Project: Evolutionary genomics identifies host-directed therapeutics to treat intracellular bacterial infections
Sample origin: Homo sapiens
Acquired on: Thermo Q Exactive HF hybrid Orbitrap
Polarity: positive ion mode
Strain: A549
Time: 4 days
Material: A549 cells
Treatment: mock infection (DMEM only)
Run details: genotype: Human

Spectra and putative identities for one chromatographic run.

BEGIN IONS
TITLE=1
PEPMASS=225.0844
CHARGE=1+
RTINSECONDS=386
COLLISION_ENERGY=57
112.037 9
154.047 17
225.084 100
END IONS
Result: Ion C8H14N2NaO4+, likely [M+Na]+ of C8H14N2O4; structure open.
Fragment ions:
- m/z 225.084 C8H14N2NaO4+ (precursor)
- m/z 154.047 C5H9NNaO3+
- m/z 112.037 C3H7NNaO2+
Possible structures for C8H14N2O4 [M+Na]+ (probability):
- Hydroxyprolyl-Alanine, CC(NC(=O)C1CC(O)CN1)C(=O)O: 0.13
- 2-[[(2S)-2-acetamidopropanoyl]amino]propanoic acid, CC(=O)NC(C)C(=O)NC(C)C(=O)O: 0.12
- something else: 0.75

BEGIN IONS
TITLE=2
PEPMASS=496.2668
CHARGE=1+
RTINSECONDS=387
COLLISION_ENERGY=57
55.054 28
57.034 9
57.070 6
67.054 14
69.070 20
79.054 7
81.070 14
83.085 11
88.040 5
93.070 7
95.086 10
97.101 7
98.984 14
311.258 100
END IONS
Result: Composition C22H43NO9P+; not identified further. Class: Glycerophospholipids.
Fragment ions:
- m/z 311.258 C19H35O3+
- m/z 98.984 H4O4P+
- m/z 97.101 C7H13+
- m/z 95.086 C7H11+
- m/z 93.070 C7H9+
- m/z 88.040 C3H6NO2+
- m/z 83.085 C6H11+
- m/z 81.070 C6H9+
- m/z 79.054 C6H7+
- m/z 69.070 C5H9+
- m/z 67.054 C5H7+
- m/z 57.070 C4H9+
- m/z 57.034 C3H5O+
- m/z 55.054 C4H7+

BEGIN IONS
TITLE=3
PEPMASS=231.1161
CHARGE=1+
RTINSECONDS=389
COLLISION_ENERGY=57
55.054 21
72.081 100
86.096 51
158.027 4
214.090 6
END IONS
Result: Composition C10H19N2O2S+; not identified further.
Fragment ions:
- m/z 214.090 C10H16NO2S+
- m/z 158.027 C6H8NO2S+
- m/z 86.096 C5H12N+
- m/z 72.081 C4H10N+
- m/z 55.054 C4H7+

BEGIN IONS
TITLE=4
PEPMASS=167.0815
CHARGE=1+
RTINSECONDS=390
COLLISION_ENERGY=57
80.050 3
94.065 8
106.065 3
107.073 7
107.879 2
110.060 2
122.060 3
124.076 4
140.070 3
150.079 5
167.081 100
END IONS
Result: Composition C8H11N2O2+; not identified further. Class: Pyridines and derivatives.
Fragment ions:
- m/z 167.081 C8H11N2O2+ (precursor)
- m/z 150.079 C8H10N2O+•
- m/z 140.070 C7H10NO2+
- m/z 124.076 C7H10NO+
- m/z 122.060 C7H8NO+
- m/z 110.060 C6H8NO+
- m/z 107.073 C7H9N+•
- m/z 106.065 C7H8N+
- m/z 94.065 C6H8N+
- m/z 80.050 C5H6N+
Possible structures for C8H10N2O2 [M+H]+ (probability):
- 2,6-dimethyl-1-oxidopyridin-1-ium-4-carboxamide, Cc1cc(C(N)=O)cc(C)[n+]1[O-]: 0.41
- something else: 0.59

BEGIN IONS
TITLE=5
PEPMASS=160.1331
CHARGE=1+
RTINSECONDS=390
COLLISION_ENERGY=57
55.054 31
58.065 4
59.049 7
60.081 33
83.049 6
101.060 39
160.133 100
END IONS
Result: Composition C8H18NO2+; not identified further.
Fragment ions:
- m/z 160.133 C8H18NO2+ (precursor)
- m/z 101.060 C5H9O2+
- m/z 83.049 C5H7O+
- m/z 60.081 C3H10N+
- m/z 59.049 C3H7O+
- m/z 58.065 C3H8N+
- m/z 55.054 C4H7+

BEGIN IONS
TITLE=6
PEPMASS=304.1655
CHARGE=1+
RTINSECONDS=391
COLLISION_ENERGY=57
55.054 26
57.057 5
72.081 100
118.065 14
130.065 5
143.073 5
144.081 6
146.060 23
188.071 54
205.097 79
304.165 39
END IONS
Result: Tentative: Val-trp (C16H21N3O3, [M+H]+), OC(=O)C(Cc1c[nH]c2ccccc12)NC(=O)C(N)C(C)C, or a close isomer. Class: Carboxylic acids and derivatives.
Fragment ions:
- m/z 304.165 C16H22N3O3+ (precursor)
- m/z 205.097 C11H13N2O2+
- m/z 188.071 C11H10NO2+
- m/z 146.060 C9H8NO+
- m/z 144.081 C10H10N+
- m/z 130.065 C9H8N+
- m/z 72.081 C4H10N+
- m/z 55.054 C4H7+

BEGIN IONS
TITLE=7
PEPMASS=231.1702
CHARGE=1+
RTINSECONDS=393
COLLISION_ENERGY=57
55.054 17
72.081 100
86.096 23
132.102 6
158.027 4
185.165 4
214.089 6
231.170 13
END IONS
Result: Composition C11H23N2O3+; not identified further. Class: Carboxylic acids and derivatives.
Fragment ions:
- m/z 231.170 C11H23N2O3+ (precursor)
- m/z 185.165 C10H21N2O+
- m/z 132.102 C6H14NO2+
- m/z 86.096 C5H12N+
- m/z 72.081 C4H10N+
- m/z 55.054 C4H7+

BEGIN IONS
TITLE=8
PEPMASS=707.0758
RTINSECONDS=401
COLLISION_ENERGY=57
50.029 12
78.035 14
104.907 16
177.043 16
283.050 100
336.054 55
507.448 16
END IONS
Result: Unassigned.

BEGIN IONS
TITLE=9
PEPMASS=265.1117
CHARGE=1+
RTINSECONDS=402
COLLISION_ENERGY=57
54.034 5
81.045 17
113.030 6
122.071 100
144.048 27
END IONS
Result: Thiamine, C12H17N4OS, [M]+, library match (level 2). SMILES Cc1ncc(C[n+]2csc(CCO)c2C)c(=N)[nH]1.
Fragment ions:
- m/z 144.048 C6H10NOS+
- m/z 122.071 C6H8N3+ from *Cc1cnc(C)[nH]c1=N
- m/z 81.045 C4H5N2+
- m/z 54.034 C3H4N+

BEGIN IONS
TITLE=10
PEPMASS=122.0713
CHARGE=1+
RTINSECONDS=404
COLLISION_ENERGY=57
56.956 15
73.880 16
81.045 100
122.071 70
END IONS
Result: Composition C6H8N3+; not identified further.
Fragment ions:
- m/z 122.071 C6H8N3+ (precursor)
- m/z 81.045 C4H5N2+

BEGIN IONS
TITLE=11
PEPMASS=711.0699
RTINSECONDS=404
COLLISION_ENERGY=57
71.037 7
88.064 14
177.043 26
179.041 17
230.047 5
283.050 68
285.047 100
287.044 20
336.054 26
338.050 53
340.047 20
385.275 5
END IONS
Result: Unknown.

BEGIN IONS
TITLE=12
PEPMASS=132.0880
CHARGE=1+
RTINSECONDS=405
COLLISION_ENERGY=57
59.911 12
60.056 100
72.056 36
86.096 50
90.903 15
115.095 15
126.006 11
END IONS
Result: Ion C3H10N5O+, likely [M+H]+ of C3H9N5O; structure open.
Possible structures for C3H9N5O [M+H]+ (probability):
- (diaminomethylideneamino)methylurea, NC(=O)NCN=C(N)N: 0.44
- N=C(N)N(CO)C(=N)N (in silico): 0.03
- something else: 0.53

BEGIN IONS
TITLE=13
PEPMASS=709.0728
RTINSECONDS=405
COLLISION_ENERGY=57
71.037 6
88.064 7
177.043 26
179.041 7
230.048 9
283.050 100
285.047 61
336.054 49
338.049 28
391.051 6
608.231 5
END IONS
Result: Not annotated.

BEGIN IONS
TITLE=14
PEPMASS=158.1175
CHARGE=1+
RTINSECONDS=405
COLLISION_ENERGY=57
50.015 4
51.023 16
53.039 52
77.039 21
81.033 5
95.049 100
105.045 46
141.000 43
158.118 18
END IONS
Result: Composition C8H16NO2+; not identified further.
Fragment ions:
- m/z 158.118 C8H16NO2+ (precursor)
- m/z 95.049 C6H7O+
- m/z 81.033 C5H5O+
- m/z 77.039 C6H5+
- m/z 53.039 C4H5+
- m/z 51.023 C4H3+

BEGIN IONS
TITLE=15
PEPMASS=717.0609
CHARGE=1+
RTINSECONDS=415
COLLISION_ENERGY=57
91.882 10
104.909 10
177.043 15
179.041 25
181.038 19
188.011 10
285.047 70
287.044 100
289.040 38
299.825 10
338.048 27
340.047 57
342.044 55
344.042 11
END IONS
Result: Unassigned.

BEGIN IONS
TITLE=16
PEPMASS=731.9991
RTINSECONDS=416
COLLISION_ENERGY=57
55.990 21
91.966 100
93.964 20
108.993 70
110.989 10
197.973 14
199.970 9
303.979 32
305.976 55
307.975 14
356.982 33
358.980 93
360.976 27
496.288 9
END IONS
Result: Not annotated.

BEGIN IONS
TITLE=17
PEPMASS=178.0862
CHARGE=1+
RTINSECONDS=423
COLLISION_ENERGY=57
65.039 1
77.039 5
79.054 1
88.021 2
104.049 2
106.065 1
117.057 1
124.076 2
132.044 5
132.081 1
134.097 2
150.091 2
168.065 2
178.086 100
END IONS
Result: Composition C10H12NO2+; not identified further.
Fragment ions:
- m/z 178.086 C10H12NO2+ (precursor)
- m/z 150.091 C9H12NO+
- m/z 134.097 C9H12N+
- m/z 132.081 C9H10N+
- m/z 132.044 C8H6NO+
- m/z 124.076 C7H10NO+
- m/z 117.057 C8H7N+•
- m/z 106.065 C7H8N+
- m/z 104.049 C7H6N+
- m/z 79.054 C6H7+
- m/z 77.039 C6H5+
- m/z 65.039 C5H5+

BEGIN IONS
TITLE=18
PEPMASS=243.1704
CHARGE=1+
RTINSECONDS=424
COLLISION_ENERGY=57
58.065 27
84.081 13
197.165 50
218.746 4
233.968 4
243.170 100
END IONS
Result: Ion C12H23N2O3+, likely [M+H]+ of C12H22N2O3; structure open.
Fragment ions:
- m/z 243.170 C12H23N2O3+ (precursor)
- m/z 197.165 C11H21N2O+
- m/z 84.081 C5H10N+
- m/z 58.065 C3H8N+

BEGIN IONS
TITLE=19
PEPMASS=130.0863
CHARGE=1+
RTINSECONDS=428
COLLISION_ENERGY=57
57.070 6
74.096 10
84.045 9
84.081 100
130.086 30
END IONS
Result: Ion C6H12NO2+, likely [M+H]+ of C6H11NO2; structure open.
Fragment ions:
- m/z 130.086 C6H12NO2+ (precursor)
- m/z 84.081 C5H10N+
- m/z 84.045 C4H6NO+
- m/z 74.096 C4H12N+
- m/z 57.070 C4H9+
Possible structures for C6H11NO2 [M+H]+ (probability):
- Pipecolic acid, O=C(O)C1CCCCN1: 0.10
- something else: 0.90

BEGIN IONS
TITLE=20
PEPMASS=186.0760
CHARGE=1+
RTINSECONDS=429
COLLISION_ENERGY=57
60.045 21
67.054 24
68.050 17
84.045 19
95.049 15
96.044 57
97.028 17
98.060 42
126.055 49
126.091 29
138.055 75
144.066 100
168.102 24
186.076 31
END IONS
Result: Composition C8H12NO4+; not identified further. May be an in-source fragment.
Fragment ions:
- m/z 186.076 C8H12NO4+ (precursor)
- m/z 144.066 C6H10NO3+
- m/z 138.055 C7H8NO2+
- m/z 126.055 C6H8NO2+
- m/z 98.060 C5H8NO+
- m/z 97.028 C5H5O2+
- m/z 96.044 C5H6NO+
- m/z 95.049 C6H7O+
- m/z 84.045 C4H6NO+
- m/z 68.050 C4H6N+
- m/z 67.054 C5H7+
- m/z 60.045 C2H6NO+
